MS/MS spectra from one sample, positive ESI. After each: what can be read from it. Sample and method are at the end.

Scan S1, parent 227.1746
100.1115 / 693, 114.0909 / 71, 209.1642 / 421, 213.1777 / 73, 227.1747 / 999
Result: Composition C12H23N2O2+; not identified further. RT = 241 s.
Annotated peaks: 100.1115 C6H14N+; 114.0909 C6H12NO+; 209.1642 C12H21N2O+ loss of H2O; 227.1747 precursor

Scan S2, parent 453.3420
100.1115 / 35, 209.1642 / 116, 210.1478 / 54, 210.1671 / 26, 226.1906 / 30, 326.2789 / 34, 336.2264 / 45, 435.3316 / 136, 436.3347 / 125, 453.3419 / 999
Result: Composition C24H45N4O4+; not identified further. Likely class: Lactams. RT = 245 s.
Annotated peaks: 100.1115 C6H14N+; 209.1642 C12H21N2O+; 210.1478 C12H20NO2+; 226.1906 C12H24N3O+; 326.2789 C18H36N3O2+; 336.2264 C18H30N3O3+; 435.3316 C24H43N4O3+ loss of H2O; 453.3419 precursor

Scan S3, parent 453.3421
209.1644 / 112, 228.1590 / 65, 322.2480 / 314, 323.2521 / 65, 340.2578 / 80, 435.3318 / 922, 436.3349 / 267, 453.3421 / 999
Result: Composition C24H45N4O4+; not identified further. Likely class: Lactams. RT = 233 s.
Annotated peaks: 209.1644 C12H21N2O+; 228.1590 C12H22NO3+; 322.2480 C18H32N3O2+; 340.2578 C18H34N3O3+; 435.3318 C24H43N4O3+ loss of H2O; 453.3421 precursor

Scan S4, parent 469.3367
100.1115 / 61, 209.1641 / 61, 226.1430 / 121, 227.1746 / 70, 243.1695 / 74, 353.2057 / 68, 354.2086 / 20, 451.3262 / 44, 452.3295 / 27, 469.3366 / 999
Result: C24H45N4O5+; most likely C24H44N4O5 as [M+H]+. No structure assigned. RT = 228 s.
Chance of each structure for C24H44N4O5 [M+H]+: O=C1CCCCC(=O)NCCCCCCNC(=O)CC(O)CCC(=O)NCCCCCCN1 (in silico), p=9%; O=C1CCCCC(=O)NCCCCCCNC(=O)C(O)CCCC(=O)NCCCCCCN1 (in silico), p=3%; O=C1CCCCC(=O)NCCCCC(O)CNC(=O)CCCCC(=O)NCCCCCCN1 (in silico), p=3%; none of these, p=85%
Annotated peaks: 100.1115 C6H14N+; 209.1641 C12H21N2O+; 226.1430 C12H20NO3+; 227.1746 C12H23N2O2+; 243.1695 C12H23N2O3+; 353.2057 C18H29N2O5+; 451.3262 C24H43N4O4+ loss of H2O; 469.3366 precursor

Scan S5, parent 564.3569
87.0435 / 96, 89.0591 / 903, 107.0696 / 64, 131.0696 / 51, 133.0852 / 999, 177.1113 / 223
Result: Level 3: C24H50O13 | [M+NH4]+ | dodecaethylene glycol or isomer | C(COCCOCCOCCO)OCCOCCOCCOCCOCCOCCOCCOCCO. (Organic oxygen compounds > Organooxygen compounds). RT = 237 s.
Annotated peaks: 87.0435 C4H7O2+; 89.0591 C4H9O2+; 131.0696 C6H11O3+; 133.0852 C6H13O3+; 177.1113 C8H17O4+

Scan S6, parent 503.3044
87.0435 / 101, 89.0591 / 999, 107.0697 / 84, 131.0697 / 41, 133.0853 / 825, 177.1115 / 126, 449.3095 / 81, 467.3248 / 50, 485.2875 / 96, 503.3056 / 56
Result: Putatively undecaethylene glycol (C22H46O12, [M+H]+): C(COCCOCCOCCOCCOCCOCCOCCOCCO)OCCOCCO. Belongs to Organic oxygen compounds / Organooxygen compounds. RT = 232 s.
Annotated peaks: 87.0435 C4H7O2+; 89.0591 C4H9O2+ from *CCOCCO; 107.0697 C4H11O3+ from *OCCOCCO; 131.0697 C6H11O3+; 133.0853 C6H13O3+ from *CCOCCOCCO; 177.1115 C8H17O4+ from *CCOCCOCCOCCO; 503.3056 precursor

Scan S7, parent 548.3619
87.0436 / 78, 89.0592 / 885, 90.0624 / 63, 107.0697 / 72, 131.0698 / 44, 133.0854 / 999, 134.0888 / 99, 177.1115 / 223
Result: C24H54NO12+; most likely C24H50O12 as [M+NH4]+. No structure assigned. Likely class: Organooxygen compounds. RT = 229 s.
Chance of each structure for C24H50O12 [M+NH4]+: CCOCCOCCOCCOCCOCCOCCOCCOCCOCCOCCOCCO (in silico), p=13%; none of these, p=87%
Annotated peaks: 87.0436 C4H7O2+; 89.0592 C4H9O2+; 107.0697 C4H11O3+; 131.0698 C6H11O3+; 133.0854 C6H13O3+; 177.1115 C8H17O4+

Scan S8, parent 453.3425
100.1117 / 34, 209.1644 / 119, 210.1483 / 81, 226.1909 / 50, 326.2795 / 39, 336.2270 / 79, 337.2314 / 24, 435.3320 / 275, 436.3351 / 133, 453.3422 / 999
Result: Composition C24H45N4O4+; not identified further. Likely class: Lactams. RT = 246 s.
Annotated peaks: 100.1117 C6H14N+; 209.1644 C12H21N2O+; 210.1483 C12H20NO2+; 226.1909 C12H24N3O+; 326.2795 C18H36N3O2+; 336.2270 C18H30N3O3+; 435.3320 C24H43N4O3+ loss of H2O; 453.3422 precursor

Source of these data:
Source given for the study: environmental samples
Acquired on: LTQ Orbitrap Elite
Study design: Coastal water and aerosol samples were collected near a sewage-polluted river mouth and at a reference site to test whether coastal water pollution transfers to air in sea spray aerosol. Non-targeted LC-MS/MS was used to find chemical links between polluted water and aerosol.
Material: sea spray aerosol on filter
Study: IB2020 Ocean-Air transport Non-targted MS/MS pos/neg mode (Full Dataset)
